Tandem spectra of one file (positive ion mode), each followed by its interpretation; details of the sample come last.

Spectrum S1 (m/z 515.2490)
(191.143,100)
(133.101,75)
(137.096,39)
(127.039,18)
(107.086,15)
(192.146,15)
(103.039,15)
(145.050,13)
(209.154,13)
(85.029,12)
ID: Level 3: related to the [M+H]+ ion of a known compound, CC1=C(C=CC(C)OC2OC(CO)C(O)C(O)C2OC2OCC(O)(CO)C2O)C(C)(C)CC(=O)C1, with +C (+12.0000 Da). Likely C25H38O11, observed as [M+H]+. The link is tentative. RT 2.5 min.
Fragment ions: m/z 209.154 C13H21O2+ | m/z 191.143 C13H19O+ | m/z 145.050 C6H9O4+ | m/z 137.096 C9H13O+ | m/z 133.101 C10H13+ | m/z 107.086 C8H11+ | m/z 85.029 C4H5O2+

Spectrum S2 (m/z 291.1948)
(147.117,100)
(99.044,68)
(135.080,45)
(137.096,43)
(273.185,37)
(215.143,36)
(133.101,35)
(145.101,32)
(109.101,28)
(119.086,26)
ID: Composition C18H27O3+; not identified further. Confidence 1.00. RT 2.6 min.
Fragment ions: m/z 273.185 C18H25O2+ loss of H2O | m/z 215.143 C15H19O+ loss of C3H8O2 | m/z 147.117 C11H15+ loss of C7H12O3 | m/z 145.101 C11H13+ loss of C7H14O3 | m/z 137.096 C9H13O+ loss of C9H14O2 | m/z 135.080 C9H11O+ loss of C9H16O2 | m/z 133.101 C10H13+ loss of C8H14O3 | m/z 119.086 C9H11+ loss of C9H16O3 | m/z 109.101 C8H13+ loss of C10H14O3 | m/z 99.044 C5H7O2+ loss of C13H20O

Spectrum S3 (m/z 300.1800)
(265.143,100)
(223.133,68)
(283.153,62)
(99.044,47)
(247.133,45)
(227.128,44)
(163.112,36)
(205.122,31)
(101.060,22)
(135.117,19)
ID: Ion C15H26NO5+, likely [M+NH4]+ of C15H22O5; structure open. Confidence 0.96. RT 2.5 min.
Fragment ions: m/z 283.153 C15H23O5+ loss of NH3 | m/z 265.143 C15H21O4+ loss of H2O + NH3 | m/z 247.133 C15H19O3+ loss of 2 H2O + NH3 | m/z 227.128 C12H19O4+ loss of C3H7NO | m/z 223.133 C13H19O3+ loss of C2H7NO2 | m/z 205.122 C13H17O2+ loss of C2H9NO3 | m/z 163.112 C11H15O+ loss of C4H11NO4 | m/z 135.117 C10H15+ loss of C5H11NO5 | m/z 101.060 C5H9O2+ loss of C10H17NO3 | m/z 99.044 C5H7O2+

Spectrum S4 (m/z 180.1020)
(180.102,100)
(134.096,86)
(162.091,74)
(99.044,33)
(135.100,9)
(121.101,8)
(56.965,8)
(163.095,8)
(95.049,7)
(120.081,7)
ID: Ion C10H14NO2+, likely [M+H]+ of C10H13NO2; structure open. Confidence 0.84. RT 2.5 min.
Fragment ions: m/z 180.102 C10H14NO2+ precursor | m/z 162.091 C10H12NO+ loss of H2O | m/z 134.096 C9H12N+ loss of CH2O2 | m/z 121.101 C9H13+ loss of CHNO2 | m/z 120.081 C8H10N+ loss of C2H4O2 | m/z 99.044 C5H7O2+ loss of C5H7N | m/z 95.049 C6H7O+ loss of C4H7NO

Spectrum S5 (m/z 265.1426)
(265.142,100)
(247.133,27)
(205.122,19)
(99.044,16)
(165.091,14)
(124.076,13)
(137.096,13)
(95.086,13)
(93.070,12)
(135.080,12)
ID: Composition C15H21O4+; not identified further. Confidence 1.00. RT 2.6 min.
Fragment ions: m/z 265.142 C15H21O4+ precursor | m/z 247.133 C15H19O3+ loss of H2O | m/z 205.122 C13H17O2+ loss of C2H4O2 | m/z 165.091 C10H13O2+ loss of C5H8O2 | m/z 137.096 C9H13O+ loss of C6H8O3 | m/z 135.080 C9H11O+ loss of C6H10O3 | m/z 99.044 C5H7O2+ loss of C10H14O2 | m/z 95.086 C7H11+ loss of C8H10O4 | m/z 93.070 C7H9+ loss of C8H12O4

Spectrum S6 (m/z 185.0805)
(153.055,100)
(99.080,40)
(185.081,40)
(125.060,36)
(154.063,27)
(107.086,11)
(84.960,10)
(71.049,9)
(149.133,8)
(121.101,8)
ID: Composition C9H13O4+; not identified further. Confidence 1.00. RT 2.4 min.
Fragment ions: m/z 185.081 C9H13O4+ precursor | m/z 154.063 C8H10O3+• | m/z 153.055 C8H9O3+ loss of CH4O | m/z 125.060 C7H9O2+ loss of C2H4O2 | m/z 107.086 C8H11+ loss of CH2O4 | m/z 99.080 C6H11O+ loss of C3H2O3 | m/z 71.049 C4H7O+ loss of C5H6O3

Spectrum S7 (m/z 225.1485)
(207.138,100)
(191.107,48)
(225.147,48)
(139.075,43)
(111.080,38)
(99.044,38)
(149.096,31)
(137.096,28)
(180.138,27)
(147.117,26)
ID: Composition C13H21O3+; not identified further. Confidence 1.00. RT 2.6 min.
Fragment ions: m/z 225.147 C13H21O3+ precursor | m/z 207.138 C13H19O2+ loss of H2O | m/z 191.107 C12H15O2+ loss of CH6O | m/z 149.096 C10H13O+ loss of C3H8O2 | m/z 147.117 C11H15+ loss of C2H6O3 | m/z 139.075 C8H11O2+ loss of C5H10O | m/z 137.096 C9H13O+ loss of C4H8O2 | m/z 111.080 C7H11O+ loss of C6H10O2 | m/z 99.044 C5H7O2+ loss of C8H14O

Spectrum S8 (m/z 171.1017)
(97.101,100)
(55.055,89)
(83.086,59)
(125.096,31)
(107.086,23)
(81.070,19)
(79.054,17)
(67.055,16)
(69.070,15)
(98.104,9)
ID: Composition C9H15O3+; not identified further. Class: Lactones. Confidence 1.00. RT 2.3 min.
Fragment ions: m/z 125.096 C8H13O+ loss of CH2O2 | m/z 107.086 C8H11+ loss of CH2O2 + H2O | m/z 97.101 C7H13+ loss of C2H2O3 | m/z 83.086 C6H11+ loss of C3H4O3 | m/z 81.070 C6H9+ loss of C3H6O3 | m/z 79.054 C6H7+ loss of C3H8O3 | m/z 69.070 C5H9+ loss of C4H6O3 | m/z 67.055 C5H7+ loss of C4H8O3 | m/z 55.055 C4H7+ loss of C5H8O3

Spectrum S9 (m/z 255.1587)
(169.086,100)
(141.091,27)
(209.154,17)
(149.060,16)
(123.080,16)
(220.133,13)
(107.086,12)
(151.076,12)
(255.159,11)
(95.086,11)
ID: Ion C14H23O4+, likely [M+H]+ of C14H22O4; structure open. Confidence 0.94. RT 2.6 min.
Fragment ions: m/z 255.159 C14H23O4+ precursor | m/z 209.154 C13H21O2+ loss of CH2O2 | m/z 169.086 C9H13O3+ loss of C5H10O | m/z 151.076 C9H11O2+ loss of C5H12O2 | m/z 141.091 C8H13O2+ loss of C6H10O2 | m/z 123.080 C8H11O+ loss of C6H12O3 | m/z 107.086 C8H11+ loss of C6H12O4 | m/z 95.086 C7H11+ loss of C7H12O4

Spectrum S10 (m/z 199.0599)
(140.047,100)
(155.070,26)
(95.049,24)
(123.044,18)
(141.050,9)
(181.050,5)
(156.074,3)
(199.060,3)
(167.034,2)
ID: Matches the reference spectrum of Syringic acid. Formula C9H10O5, ion [M+H]+, structure COc1cc(C(=O)O)cc(OC)c1O. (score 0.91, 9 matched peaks). RT 2.4 min.
Fragment ions: m/z 199.060 C9H11O5+ precursor | m/z 181.050 C9H9O4+ loss of H2O | m/z 167.034 C8H7O4+ loss of CH4O | m/z 155.070 C8H11O3+ loss of CO2 | m/z 140.047 C7H8O3+• | m/z 123.044 C7H7O2+ loss of C2H4O3 | m/z 95.049 C6H7O+ loss of C3H4O4

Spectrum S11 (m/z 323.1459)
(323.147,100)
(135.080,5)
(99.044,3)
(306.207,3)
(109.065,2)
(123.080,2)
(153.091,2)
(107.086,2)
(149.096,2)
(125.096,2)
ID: Composition C15H24NaO6+; not identified further. Another ion of the same compound would help confirm this. Confidence 0.97. RT 2.5 min.
Fragment ions: m/z 323.147 C15H24NaO6+ precursor | m/z 153.091 C9H13O2+ loss of C6H11NaO4 | m/z 149.096 C10H13O+ loss of C5H11NaO5 | m/z 135.080 C9H11O+ loss of C6H13NaO5 | m/z 125.096 C8H13O+ loss of C7H11NaO5 | m/z 123.080 C8H11O+ | m/z 109.065 C7H9O+ | m/z 107.086 C8H11+ | m/z 99.044 C5H7O2+

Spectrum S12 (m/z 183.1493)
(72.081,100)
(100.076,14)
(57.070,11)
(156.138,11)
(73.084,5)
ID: Composition C10H19N2O+; not identified further. Confidence 1.00. RT 2.5 min.
Fragment ions: m/z 156.138 C9H18NO+ loss of HCN | m/z 100.076 C5H10NO+ loss of C5H9N | m/z 72.081 C4H10N+ loss of C6H9NO | m/z 57.070 C4H9+ loss of C6H10N2O

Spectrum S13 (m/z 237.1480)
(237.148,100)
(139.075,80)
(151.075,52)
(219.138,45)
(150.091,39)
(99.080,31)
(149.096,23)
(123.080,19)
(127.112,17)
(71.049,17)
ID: Composition C14H21O3+; not identified further. Confidence 1.00. RT 2.6 min.
Fragment ions: m/z 237.148 C14H21O3+ precursor | m/z 219.138 C14H19O2+ loss of H2O | m/z 151.075 C9H11O2+ loss of C5H10O | m/z 149.096 C10H13O+ loss of C4H8O2 | m/z 139.075 C8H11O2+ loss of C6H10O | m/z 127.112 C8H15O+ loss of C6H6O2 | m/z 123.080 C8H11O+ loss of C6H10O2 | m/z 99.080 C6H11O+ loss of C8H10O2 | m/z 71.049 C4H7O+ loss of C10H14O2

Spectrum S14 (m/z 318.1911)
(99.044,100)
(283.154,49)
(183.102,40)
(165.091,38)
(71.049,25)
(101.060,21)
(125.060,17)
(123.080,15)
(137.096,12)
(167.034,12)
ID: Ion C15H28NO6+, likely [M+NH4]+ of C15H24O6; structure open. Confidence 0.94. RT 2.3 min.
Fragment ions: m/z 283.154 C15H23O5+ loss of H2O + NH3 | m/z 183.102 C10H15O3+ loss of C5H13NO3 | m/z 167.034 C8H7O4+ loss of C7H21NO2 | m/z 165.091 C10H13O2+ loss of C5H15NO4 | m/z 137.096 C9H13O+ loss of C6H15NO5 | m/z 125.060 C7H9O2+ loss of C8H19NO4 | m/z 123.080 C8H11O+ loss of C7H17NO5 | m/z 101.060 C5H9O2+ | m/z 99.044 C5H7O2+ | m/z 71.049 C4H7O+

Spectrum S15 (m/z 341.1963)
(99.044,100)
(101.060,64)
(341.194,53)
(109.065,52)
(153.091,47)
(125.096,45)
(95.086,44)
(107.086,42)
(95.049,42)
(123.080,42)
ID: Composition C18H29O6+; not identified further. Confidence 0.98. RT 2.7 min.
Fragment ions: m/z 341.194 C18H29O6+ precursor | m/z 153.091 C9H13O2+ loss of C9H16O4 | m/z 125.096 C8H13O+ | m/z 123.080 C8H11O+ | m/z 109.065 C7H9O+ | m/z 107.086 C8H11+ | m/z 101.060 C5H9O2+ | m/z 99.044 C5H7O2+ | m/z 95.086 C7H11+ | m/z 95.049 C6H7O+

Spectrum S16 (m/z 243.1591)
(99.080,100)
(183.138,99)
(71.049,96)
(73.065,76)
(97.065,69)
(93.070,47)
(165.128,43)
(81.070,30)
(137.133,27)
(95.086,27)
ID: Ion C13H23O4+, likely [M+H]+ of C13H22O4; structure open. Confidence 0.91. RT 2.3 min.
Fragment ions: m/z 183.138 C11H19O2+ loss of C2H4O2 | m/z 165.128 C11H17O+ loss of C2H6O3 | m/z 137.133 C10H17+ loss of C3H6O4 | m/z 99.080 C6H11O+ loss of C7H12O3 | m/z 97.065 C6H9O+ loss of C7H14O3 | m/z 95.086 C7H11+ loss of C6H12O4 | m/z 93.070 C7H9+ loss of C6H14O4 | m/z 81.070 C6H9+ loss of C7H14O4 | m/z 73.065 C4H9O+ loss of C9H14O3 | m/z 71.049 C4H7O+ loss of C9H16O3

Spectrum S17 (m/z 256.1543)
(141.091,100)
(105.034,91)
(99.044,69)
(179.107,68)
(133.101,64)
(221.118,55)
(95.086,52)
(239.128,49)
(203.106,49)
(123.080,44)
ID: Composition C13H22NO4+; not identified further. Confidence 0.93. RT 2.4 min.
Fragment ions: m/z 239.128 C13H19O4+ loss of NH3 | m/z 221.118 C13H17O3+ loss of H2O + NH3 | m/z 203.106 C13H15O2+ loss of 2 H2O + NH3 | m/z 179.107 C11H15O2+ loss of C2H7NO2 | m/z 141.091 C8H13O2+ loss of C5H9NO2 | m/z 133.101 C10H13+ loss of C3H9NO4 | m/z 123.080 C8H11O+ loss of C5H11NO3 | m/z 105.034 C7H5O+ loss of C6H17NO3 | m/z 99.044 C5H7O2+ loss of C8H15NO2 | m/z 95.086 C7H11+ loss of C6H11NO4

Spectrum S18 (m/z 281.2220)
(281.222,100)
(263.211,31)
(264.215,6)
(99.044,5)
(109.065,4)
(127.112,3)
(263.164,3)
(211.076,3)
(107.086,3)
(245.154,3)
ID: Ion C16H29N2O2+, likely [M+H]+ of C16H28N2O2; structure open. Confidence 0.75. RT 2.6 min.
Fragment ions: m/z 281.222 C16H29N2O2+ precursor | m/z 263.211 C16H27N2O+ loss of H2O | m/z 127.112 C8H15O+ loss of C8H14N2O | m/z 109.065 C7H9O+ loss of C9H20N2O | m/z 107.086 C8H11+ loss of C8H18N2O2 | m/z 99.044 C5H7O2+ loss of C11H22N2

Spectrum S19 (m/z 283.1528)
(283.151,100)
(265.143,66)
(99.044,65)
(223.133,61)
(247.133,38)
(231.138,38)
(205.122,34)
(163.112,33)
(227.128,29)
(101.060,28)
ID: Not annotated. RT 2.5 min.

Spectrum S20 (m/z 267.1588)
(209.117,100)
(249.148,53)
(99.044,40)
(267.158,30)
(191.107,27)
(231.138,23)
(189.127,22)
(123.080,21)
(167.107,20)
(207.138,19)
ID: Composition C15H23O4+; not identified further. Confidence 1.00. RT 2.4 min.
Fragment ions: m/z 267.158 C15H23O4+ precursor | m/z 249.148 C15H21O3+ loss of H2O | m/z 231.138 C15H19O2+ loss of 2 H2O | m/z 209.117 C12H17O3+ loss of C3H6O | m/z 207.138 C13H19O2+ loss of C2H4O2 | m/z 191.107 C12H15O2+ loss of C3H8O2 | m/z 189.127 C13H17O+ loss of C2H6O3 | m/z 167.107 C10H15O2+ loss of C5H8O2 | m/z 123.080 C8H11O+ loss of C7H12O3 | m/z 99.044 C5H7O2+ loss of C10H16O2

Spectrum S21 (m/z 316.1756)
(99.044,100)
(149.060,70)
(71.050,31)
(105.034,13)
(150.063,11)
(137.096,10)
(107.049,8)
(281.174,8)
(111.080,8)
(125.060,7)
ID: Ion C15H26NO6+, likely [M+NH4]+ of C15H22O6; structure open. Confidence 0.97. RT 2.7 min.
Fragment ions: m/z 149.060 C9H9O2+ loss of C6H17NO4 | m/z 137.096 C9H13O+ loss of C6H13NO5 | m/z 125.060 C7H9O2+ loss of C8H17NO4 | m/z 111.080 C7H11O+ | m/z 107.049 C7H7O+ | m/z 105.034 C7H5O+ | m/z 99.044 C5H7O2+ | m/z 71.050 C4H7O+
Candidates for C15H22O6 [M+NH4]+, with the chance of each: 2-[2-[2-(2-hydroxyethoxy)ethoxy]ethoxy]ethyl benzoate, O=C(OCCOCCOCCOCCO)c1ccccc1, p=0.35 | not listed, p=0.65

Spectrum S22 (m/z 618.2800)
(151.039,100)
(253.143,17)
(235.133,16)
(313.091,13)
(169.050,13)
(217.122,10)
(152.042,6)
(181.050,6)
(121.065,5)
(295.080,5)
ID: Unknown. RT 2.4 min.

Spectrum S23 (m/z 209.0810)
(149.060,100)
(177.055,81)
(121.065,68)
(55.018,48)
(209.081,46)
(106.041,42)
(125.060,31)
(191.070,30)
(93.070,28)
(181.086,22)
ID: Composition C11H13O4+; not identified further. Confidence 1.00. RT 2.3 min.
Fragment ions: m/z 209.081 C11H13O4+ precursor | m/z 191.070 C11H11O3+ loss of H2O | m/z 181.086 C10H13O3+ loss of CO | m/z 177.055 C10H9O3+ loss of CH4O | m/z 149.060 C9H9O2+ loss of C2H4O2 | m/z 125.060 C7H9O2+ loss of C4H4O2 | m/z 121.065 C8H9O+ loss of C3H4O3 | m/z 106.041 C7H6O+• | m/z 93.070 C7H9+ loss of C4H4O4 | m/z 55.018 C3H3O+ loss of C8H10O3

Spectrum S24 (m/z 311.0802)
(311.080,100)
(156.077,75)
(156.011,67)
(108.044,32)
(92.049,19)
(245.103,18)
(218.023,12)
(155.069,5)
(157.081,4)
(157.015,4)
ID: [M+H]+, C12H14N4O4S, COc1cc(NS(=O)(=O)c2ccc(N)cc2)nc(OC)n1, Sulfadimethoxine [level 2] Could also be Sulfadoxine (COc1ncnc(NS(=O)(=O)c2ccc(N)cc2)c1OC). RT 2.6 min.
Fragment ions: m/z 311.080 C12H15N4O4S+ precursor | m/z 245.103 C12H13N4O2+ loss of H2O2S | m/z 218.023 C6H8N3O4S+ loss of C6H7N | m/z 156.077 C6H10N3O2+ loss of C6H5NO2S | m/z 156.011 C6H6NO2S+ loss of C6H9N3O2 | m/z 108.044 C6H6NO+ | m/z 92.049 C6H6N+

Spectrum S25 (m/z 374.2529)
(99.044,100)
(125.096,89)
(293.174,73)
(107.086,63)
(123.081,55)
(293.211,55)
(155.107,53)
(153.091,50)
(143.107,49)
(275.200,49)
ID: Ion C19H36NO6+, likely [M+NH4]+ of C19H32O6; structure open. Confidence 0.95. RT 2.5 min.
Fragment ions: m/z 293.211 C18H29O3+ loss of CH7NO3 | m/z 293.174 C17H25O4+ loss of C2H11NO2 | m/z 275.200 C18H27O2+ loss of CH9NO4 | m/z 155.107 C9H15O2+ | m/z 153.091 C9H13O2+ | m/z 143.107 C8H15O2+ | m/z 125.096 C8H13O+ | m/z 123.081 C8H11O+ | m/z 107.086 C8H11+ | m/z 99.044 C5H7O2+

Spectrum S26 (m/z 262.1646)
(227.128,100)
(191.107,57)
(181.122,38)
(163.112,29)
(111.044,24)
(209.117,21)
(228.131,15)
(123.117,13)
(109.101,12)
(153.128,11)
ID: Ion C12H24NO5+, likely [M+NH4]+ of C12H20O5; structure open. Confidence 0.98. RT 2.5 min.
Fragment ions: m/z 227.128 C12H19O4+ loss of H2O + NH3 | m/z 209.117 C12H17O3+ loss of 2 H2O + NH3 | m/z 191.107 C12H15O2+ loss of H9NO3 | m/z 181.122 C11H17O2+ loss of CH7NO3 | m/z 163.112 C11H15O+ loss of CH9NO4 | m/z 153.128 C10H17O+ loss of C2H7NO4 | m/z 123.117 C9H15+ loss of C3H9NO5 | m/z 111.044 C6H7O2+ loss of C6H17NO3 | m/z 109.101 C8H13+ loss of C4H11NO5
Candidates for C12H20O5 [M+NH4]+, with the chance of each: 4-Oxododecanedioic acid, O=C(O)CCCCCCCC(=O)CCC(=O)O, p=0.30 | 6-Oxododecanedioic acid, O=C(O)CCCCCC(=O)CCCCC(=O)O, p=0.04 | not listed, p=0.66

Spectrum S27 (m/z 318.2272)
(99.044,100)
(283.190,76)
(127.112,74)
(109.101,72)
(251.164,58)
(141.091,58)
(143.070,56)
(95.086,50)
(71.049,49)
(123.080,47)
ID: Ion C16H32NO5+, likely [M+NH4]+ of C16H28O5; structure open. Confidence 0.95. RT 2.7 min.
Fragment ions: m/z 283.190 C16H27O4+ loss of H2O + NH3 | m/z 251.164 C15H23O3+ loss of CH9NO2 | m/z 143.070 C7H11O3+ loss of C9H21NO2 | m/z 141.091 C8H13O2+ loss of C8H19NO3 | m/z 127.112 C8H15O+ loss of C8H17NO4 | m/z 123.080 C8H11O+ loss of C8H21NO4 | m/z 109.101 C8H13+ | m/z 99.044 C5H7O2+ | m/z 95.086 C7H11+ | m/z 71.049 C4H7O+

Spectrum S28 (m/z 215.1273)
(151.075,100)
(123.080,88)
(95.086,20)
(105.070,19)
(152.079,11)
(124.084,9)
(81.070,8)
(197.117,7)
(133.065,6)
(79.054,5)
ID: Ion C11H19O4+, likely [M+H]+ of C11H18O4; structure open. Confidence 0.91. RT 2.6 min.
Fragment ions: m/z 197.117 C11H17O3+ loss of H2O | m/z 151.075 C9H11O2+ loss of C2H8O2 | m/z 133.065 C9H9O+ loss of C2H10O3 | m/z 123.080 C8H11O+ loss of C3H8O3 | m/z 105.070 C8H9+ loss of C3H10O4 | m/z 95.086 C7H11+ loss of C4H8O4 | m/z 81.070 C6H9+ loss of C5H10O4 | m/z 79.054 C6H7+ loss of C5H12O4
Candidates for C11H18O4 [M+H]+, with the chance of each: COC(=O)CCC=CCCCC(=O)OC (in silico), p=0.11 | dimethyl 2-(4-methylpent-4-enyl)propanedioate, C=C(C)CCCC(C(=O)OC)C(=O)OC, p=0.09 | dimethyl (Z)-3-methyloct-2-enedioate, COC(=O)C=C(C)CCCCC(=O)OC, p=0.04 | not listed, p=0.76

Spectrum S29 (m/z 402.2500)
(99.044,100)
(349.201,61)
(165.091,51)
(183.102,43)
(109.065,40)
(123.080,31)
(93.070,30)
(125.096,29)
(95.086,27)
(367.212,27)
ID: Ion C20H36NO7+, likely [M+NH4]+ of C20H32O7; structure open. Confidence 0.98. RT 2.7 min.
Fragment ions: m/z 367.212 C20H31O6+ loss of H2O + NH3 | m/z 349.201 C20H29O5+ loss of 2 H2O + NH3 | m/z 183.102 C10H15O3+ | m/z 165.091 C10H13O2+ | m/z 125.096 C8H13O+ | m/z 123.080 C8H11O+ | m/z 109.065 C7H9O+ | m/z 99.044 C5H7O2+ | m/z 95.086 C7H11+ | m/z 93.070 C7H9+

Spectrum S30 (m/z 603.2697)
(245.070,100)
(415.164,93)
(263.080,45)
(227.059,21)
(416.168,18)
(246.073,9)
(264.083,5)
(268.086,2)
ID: No annotation. RT 2.3 min.

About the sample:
Organism: Homo sapiens
Mass spectrometer: Q Exactive
Time: day 4
Method: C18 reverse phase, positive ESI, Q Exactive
Material: arm skin swab
Extract: ethanol-water (9:1)
